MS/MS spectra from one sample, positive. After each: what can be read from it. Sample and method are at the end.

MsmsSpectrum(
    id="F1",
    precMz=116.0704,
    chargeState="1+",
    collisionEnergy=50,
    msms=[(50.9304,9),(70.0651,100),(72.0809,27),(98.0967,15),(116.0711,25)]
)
Composition C5H10NO2+; not identified further. Class: Carboxylic acids and derivatives. Possibly formed in the source. tR 807 s.
Peak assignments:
- m/z 70.0651 C4H8N+ (loss of CH2O2)
- m/z 72.0809 C4H10N+ (loss of CO2)
- m/z 116.0711 precursor

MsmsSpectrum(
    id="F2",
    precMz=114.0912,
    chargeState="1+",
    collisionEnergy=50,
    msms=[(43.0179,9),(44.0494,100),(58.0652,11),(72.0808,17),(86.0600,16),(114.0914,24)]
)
Composition C6H12NO+; not identified further. tR 808 s.
Peak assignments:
- m/z 43.0179 C2H3O+ (loss of C4H9N)
- m/z 44.0494 C2H6N+ (loss of C4H6O)
- m/z 58.0652 C3H8N+ (loss of C3H4O)
- m/z 72.0808 C4H10N+ (loss of C2H2O)
- m/z 86.0600 C4H8NO+ (loss of C2H4)
- m/z 114.0914 precursor

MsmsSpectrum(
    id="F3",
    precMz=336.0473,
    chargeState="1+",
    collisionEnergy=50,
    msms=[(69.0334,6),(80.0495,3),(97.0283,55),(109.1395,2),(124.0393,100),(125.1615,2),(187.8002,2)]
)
nicotinate mononucleotide, O=C([O-])c1ccc[n+](C2OC(COP(=O)(O)O)C(O)C2O)c1; C11H14NO9P, [M+H]+. No standard was run. Class: Pyrimidine nucleotides. tR 808 s.
Candidates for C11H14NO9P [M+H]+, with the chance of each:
- nicotinate mononucleotide, O=C([O-])c1ccc[n+](C2OC(COP(=O)(O)O)C(O)C2O)c1 (95%)
- not listed (5%)
Peak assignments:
- m/z 69.0334 C4H5O+
- m/z 97.0283 C5H5O2+
- m/z 124.0393 C6H6NO2+ (*[n+]1cccc(C(=O)[O-])c1)

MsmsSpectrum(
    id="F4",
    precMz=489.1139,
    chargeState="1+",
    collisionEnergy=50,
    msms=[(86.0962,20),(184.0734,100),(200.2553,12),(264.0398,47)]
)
Composition C14H27N4O11P2+; not identified further. Class: Pyrimidine nucleotides. tR 808 s.
Peak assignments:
- m/z 86.0962 C5H12N+
- m/z 184.0734 C5H15NO4P+

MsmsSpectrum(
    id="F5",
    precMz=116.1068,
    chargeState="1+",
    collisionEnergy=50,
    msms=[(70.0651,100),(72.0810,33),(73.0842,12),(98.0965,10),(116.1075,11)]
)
Composition C6H14NO+; not identified further. tR 809 s.
Peak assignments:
- m/z 70.0651 C4H8N+ (loss of C2H6O)
- m/z 72.0810 C4H10N+ (loss of C2H4O)
- m/z 98.0965 C6H12N+ (loss of H2O)
- m/z 116.1075 precursor

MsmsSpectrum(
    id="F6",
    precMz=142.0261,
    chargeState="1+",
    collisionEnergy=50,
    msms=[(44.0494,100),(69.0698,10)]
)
Composition C2H9NO4P+; not identified further. tR 809 s.
Candidates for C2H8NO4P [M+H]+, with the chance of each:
- Ethanolamine phosphate, NCCOP(=O)(O)O (15%)
- not listed (85%)
Peak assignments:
- m/z 44.0494 C2H6N+ (loss of H3PO4)

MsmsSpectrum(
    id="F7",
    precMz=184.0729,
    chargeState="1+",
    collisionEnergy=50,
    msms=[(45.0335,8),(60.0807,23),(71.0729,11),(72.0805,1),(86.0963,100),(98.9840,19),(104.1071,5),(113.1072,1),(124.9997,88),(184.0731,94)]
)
Composition C5H15NO4P+; not identified further. Possibly formed in the source. tR 810 s.
Peak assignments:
- m/z 45.0335 C2H5O+ (loss of C3H10NO3P)
- m/z 60.0807 C3H10N+ (loss of C2H5O4P)
- m/z 86.0963 C5H12N+ (loss of H3PO4)
- m/z 98.9840 H4O4P+ (loss of C5H11N)
- m/z 104.1071 C5H14NO+ (loss of HPO3)
- m/z 124.9997 C2H6O4P+ (loss of C3H9N)
- m/z 184.0731 precursor

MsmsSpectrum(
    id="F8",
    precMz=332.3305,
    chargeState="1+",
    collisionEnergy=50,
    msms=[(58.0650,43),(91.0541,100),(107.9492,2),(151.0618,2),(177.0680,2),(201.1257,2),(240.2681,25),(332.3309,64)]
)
Composition C23H42N+; not identified further. Class: Benzene and substituted derivatives. tR 810 s.
Peak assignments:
- m/z 58.0650 C3H8N+
- m/z 91.0541 C7H7+
- m/z 240.2681 C16H34N+ (loss of C7H8)
- m/z 332.3309 precursor

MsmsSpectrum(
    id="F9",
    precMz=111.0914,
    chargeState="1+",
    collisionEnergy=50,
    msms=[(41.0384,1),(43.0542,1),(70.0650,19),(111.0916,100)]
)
Composition C6H11N2+; not identified further. tR 810 s.
Peak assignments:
- m/z 41.0384 C3H5+ (loss of C3H6N2)
- m/z 43.0542 C3H7+ (loss of C3H4N2)
- m/z 70.0650 C4H8N+ (loss of C2H3N)
- m/z 111.0916 precursor

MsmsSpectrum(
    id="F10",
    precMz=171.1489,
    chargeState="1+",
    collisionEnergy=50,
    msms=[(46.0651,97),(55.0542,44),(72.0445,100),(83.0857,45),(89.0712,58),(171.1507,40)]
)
3-Cyclohexyl-1,1-dimethylurea, CN(C)C(=O)NC1CCCCC1; C9H18N2O, [M+H]+. No standard was run. Class: Organic carbonic acids and derivatives. tR 810 s.
Candidates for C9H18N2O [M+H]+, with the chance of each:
- 3-Cyclohexyl-1,1-dimethylurea, CN(C)C(=O)NC1CCCCC1 (92%)
- not listed (8%)
Peak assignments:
- m/z 46.0651 C2H8N+ (loss of C7H11NO)
- m/z 55.0542 C4H7+ (loss of C5H12N2O)
- m/z 72.0445 C3H6NO+ (loss of C6H13N)
- m/z 83.0857 C6H11+ (*C1CCCCC1)
- m/z 89.0712 C3H9N2O+ (loss of C6H10)
- m/z 171.1507 precursor

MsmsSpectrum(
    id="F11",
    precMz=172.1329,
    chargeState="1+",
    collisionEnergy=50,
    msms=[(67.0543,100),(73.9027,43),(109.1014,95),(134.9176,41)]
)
Composition C9H18NO2+; not identified further. tR 810 s.
Peak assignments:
- m/z 67.0543 C5H7+ (loss of C4H11NO2)
- m/z 109.1014 C8H13+ (loss of CH5NO2)

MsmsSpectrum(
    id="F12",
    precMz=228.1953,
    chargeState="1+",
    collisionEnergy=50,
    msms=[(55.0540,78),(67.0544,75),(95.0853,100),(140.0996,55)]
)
Composition C13H26NO2+; not identified further. tR 810 s.
Peak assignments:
- m/z 55.0540 C4H7+ (loss of C9H19NO2)
- m/z 67.0544 C5H7+ (loss of C8H19NO2)
- m/z 95.0853 C7H11+ (loss of C6H15NO2)

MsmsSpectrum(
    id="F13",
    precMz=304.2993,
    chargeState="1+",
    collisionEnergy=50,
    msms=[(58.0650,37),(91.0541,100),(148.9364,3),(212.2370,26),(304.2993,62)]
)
[M]+ of C21H38N: Benzododecinium, CCCCCCCCCCCC[N+](C)(C)Cc1ccccc1, or an isomer much like it. Class: Benzene and substituted derivatives. tR 811 s.
Candidates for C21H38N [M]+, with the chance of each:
- Benzododecinium, CCCCCCCCCCCC[N+](C)(C)Cc1ccccc1 (97%)
- not listed (3%)
Peak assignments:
- m/z 58.0650 C3H8N+
- m/z 91.0541 C7H7+
- m/z 212.2370 C14H30N+ (loss of C7H8)
- m/z 304.2993 precursor

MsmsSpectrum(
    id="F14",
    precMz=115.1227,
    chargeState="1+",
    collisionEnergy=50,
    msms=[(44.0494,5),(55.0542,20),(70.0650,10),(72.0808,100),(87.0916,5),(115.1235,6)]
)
C6H15N2+; most likely C6H14N2 as [M+H]+. No structure assigned. tR 811 s.
Candidates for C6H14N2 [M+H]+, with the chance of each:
- 2,4,5-trimethylimidazolidine, CC1NC(C)C(C)N1 (5%)
- 2-methyl-1,3-diazepane, CC1NCCCCN1 (4%)
- N'-ethenylbutane-1,4-diamine, C=CNCCCCN (4%)
- 2-(aziridin-1-yl)-2-methylpropan-1-amine, CC(C)(CN)N1CC1 (3%)
- not listed (84%)
Peak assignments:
- m/z 44.0494 C2H6N+ (loss of C4H9N)
- m/z 55.0542 C4H7+ (loss of C2H8N2)
- m/z 70.0650 C4H8N+ (loss of C2H7N)
- m/z 72.0808 C4H10N+ (loss of C2H5N)
- m/z 87.0916 C4H11N2+ (loss of C2H4)
- m/z 115.1235 precursor

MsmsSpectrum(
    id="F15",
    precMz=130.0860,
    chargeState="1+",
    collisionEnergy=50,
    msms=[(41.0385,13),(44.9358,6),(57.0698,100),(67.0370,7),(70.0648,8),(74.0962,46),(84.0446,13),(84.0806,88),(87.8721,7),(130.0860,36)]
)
C6H12NO2+; most likely C6H11NO2 as [M+H]+. No structure assigned. tR 811 s.
Candidates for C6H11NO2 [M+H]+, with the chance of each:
- Pipecolic acid, O=C(O)C1CCCCN1 (21%)
- 2-imino-4-methylpentanoic acid, CC(C)CC(=N)C(=O)O (3%)
- not listed (76%)
Peak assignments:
- m/z 41.0385 C3H5+ (loss of C3H7NO2)
- m/z 57.0698 C4H9+ (loss of C2H3NO2)
- m/z 70.0648 C4H8N+ (loss of C2H4O2)
- m/z 74.0962 C4H12N+ (loss of C2O2)
- m/z 84.0446 C4H6NO+ (loss of C2H6O)
- m/z 84.0806 C5H10N+ (loss of CH2O2)
- m/z 130.0860 precursor

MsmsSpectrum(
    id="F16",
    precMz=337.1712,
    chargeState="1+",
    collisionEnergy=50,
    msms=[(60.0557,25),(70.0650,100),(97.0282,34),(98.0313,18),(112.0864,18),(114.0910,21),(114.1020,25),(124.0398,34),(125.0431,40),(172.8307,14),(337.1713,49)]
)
C12H25N4O7+; most likely C12H24N4O7 as [M+H]+. No structure assigned. tR 812 s.
Candidates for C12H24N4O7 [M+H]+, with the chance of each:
- NC(N)=NCCCC(NCC(=O)C(O)C(O)C(O)CO)C(=O)O (4%)
- N2-Fructopyranosylarginine, N=C(N)NCCCC(NCC1(O)OCC(O)C(O)C1O)C(=O)O (4%)
- NC(N)=NCCCC(N)C(=O)OCC1OC(O)C(O)C(O)C1O (4%)
- not listed (88%)
Peak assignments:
- m/z 70.0650 C4H8N+
- m/z 97.0282 C5H5O2+
- m/z 112.0864 C5H10N3+
- m/z 114.0910 C6H12NO+
- m/z 114.1020 C5H12N3+
- m/z 124.0398 C6H6NO2+
- m/z 337.1713 precursor

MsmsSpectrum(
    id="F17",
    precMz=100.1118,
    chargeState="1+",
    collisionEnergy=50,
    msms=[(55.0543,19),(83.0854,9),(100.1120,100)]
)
Composition C6H14N+; not identified further. tR 812 s.
Peak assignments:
- m/z 55.0543 C4H7+ (loss of C2H7N)
- m/z 83.0854 C6H11+ (loss of NH3)
- m/z 100.1120 precursor

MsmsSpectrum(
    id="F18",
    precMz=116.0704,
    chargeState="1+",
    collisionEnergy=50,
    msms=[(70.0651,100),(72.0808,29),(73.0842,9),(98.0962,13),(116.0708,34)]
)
Composition C5H10NO2+; not identified further. Class: Carboxylic acids and derivatives. Possibly formed in the source. tR 812 s.
Peak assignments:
- m/z 70.0651 C4H8N+ (loss of CH2O2)
- m/z 72.0808 C4H10N+ (loss of CO2)
- m/z 116.0708 precursor

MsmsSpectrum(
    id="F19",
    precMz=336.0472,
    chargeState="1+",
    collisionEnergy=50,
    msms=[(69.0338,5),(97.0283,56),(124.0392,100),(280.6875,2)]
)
nicotinate mononucleotide, O=C([O-])c1ccc[n+](C2OC(COP(=O)(O)O)C(O)C2O)c1; C11H14NO9P, [M+H]+. No standard was run. Class: Pyrimidine nucleotides. tR 813 s.
Candidates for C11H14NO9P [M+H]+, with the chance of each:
- nicotinate mononucleotide, O=C([O-])c1ccc[n+](C2OC(COP(=O)(O)O)C(O)C2O)c1 (95%)
- not listed (5%)
Peak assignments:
- m/z 69.0338 C4H5O+
- m/z 97.0283 C5H5O2+
- m/z 124.0392 C6H6NO2+ (*[n+]1cccc(C(=O)[O-])c1)

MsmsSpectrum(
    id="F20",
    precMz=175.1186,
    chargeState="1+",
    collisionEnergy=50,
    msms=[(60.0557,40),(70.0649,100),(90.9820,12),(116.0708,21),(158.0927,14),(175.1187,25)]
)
Composition C6H15N4O2+; not identified further. Class: Carboxylic acids and derivatives. tR 813 s.
Peak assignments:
- m/z 70.0649 C4H8N+ (loss of C2H7N3O2)
- m/z 116.0708 C5H10NO2+ (loss of CH5N3)
- m/z 158.0927 C6H12N3O2+ (loss of NH3)
- m/z 175.1187 precursor

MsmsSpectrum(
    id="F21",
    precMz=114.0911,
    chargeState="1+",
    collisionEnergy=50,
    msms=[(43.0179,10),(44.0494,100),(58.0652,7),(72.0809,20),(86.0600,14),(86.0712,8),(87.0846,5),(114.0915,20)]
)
Composition C6H12NO+; not identified further. tR 813 s.
Peak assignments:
- m/z 43.0179 C2H3O+ (loss of C4H9N)
- m/z 44.0494 C2H6N+ (loss of C4H6O)
- m/z 58.0652 C3H8N+ (loss of C3H4O)
- m/z 72.0809 C4H10N+ (loss of C2H2O)
- m/z 86.0600 C4H8NO+ (loss of C2H4)
- m/z 114.0915 precursor

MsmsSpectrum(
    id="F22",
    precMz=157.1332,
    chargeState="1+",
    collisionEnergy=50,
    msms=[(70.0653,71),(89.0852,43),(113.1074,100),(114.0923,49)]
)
C8H17N2O+; most likely C8H16N2O as [M+H]+. No structure assigned. tR 813 s.
Peak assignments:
- m/z 70.0653 C4H8N+ (loss of C4H9NO)
- m/z 113.1074 C6H13N2+ (loss of C2H4O)

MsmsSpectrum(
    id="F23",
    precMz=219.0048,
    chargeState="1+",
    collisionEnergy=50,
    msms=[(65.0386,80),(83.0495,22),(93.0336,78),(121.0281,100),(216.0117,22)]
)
Composition C7H8O6P+; not identified further. tR 813 s.
Peak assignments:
- m/z 65.0386 C5H5+ (loss of C2H3O6P)
- m/z 83.0495 C5H7O+ (loss of C2HO5P)
- m/z 93.0336 C6H5O+ (loss of CH3O5P)
- m/z 121.0281 C7H5O2+ (loss of H3PO4)

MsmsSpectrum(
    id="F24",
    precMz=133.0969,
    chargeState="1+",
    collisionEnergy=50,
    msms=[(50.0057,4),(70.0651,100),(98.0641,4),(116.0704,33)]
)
Composition C5H13N2O2+; not identified further. Class: Carboxylic acids and derivatives. tR 814 s.
Peak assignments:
- m/z 70.0651 C4H8N+ (loss of CH5NO2)
- m/z 116.0704 C5H10NO2+ (loss of NH3)

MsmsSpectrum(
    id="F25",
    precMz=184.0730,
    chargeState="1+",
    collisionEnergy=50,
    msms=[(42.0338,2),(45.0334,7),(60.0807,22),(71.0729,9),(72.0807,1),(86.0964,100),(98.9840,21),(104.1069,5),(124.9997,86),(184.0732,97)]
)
Composition C5H15NO4P+; not identified further. Possibly formed in the source. tR 815 s.
Peak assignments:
- m/z 45.0334 C2H5O+ (loss of C3H10NO3P)
- m/z 60.0807 C3H10N+ (loss of C2H5O4P)
- m/z 86.0964 C5H12N+ (loss of H3PO4)
- m/z 98.9840 H4O4P+ (loss of C5H11N)
- m/z 104.1069 C5H14NO+ (loss of HPO3)
- m/z 124.9997 C2H6O4P+ (loss of C3H9N)
- m/z 184.0732 precursor

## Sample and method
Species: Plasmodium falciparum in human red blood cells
Acquired on: Thermo Orbitrap Exploris 240
Time: 12 h
Strain: PfD7-GFP
Health: infected
Material: red blood cells
Dose: 41 µM
This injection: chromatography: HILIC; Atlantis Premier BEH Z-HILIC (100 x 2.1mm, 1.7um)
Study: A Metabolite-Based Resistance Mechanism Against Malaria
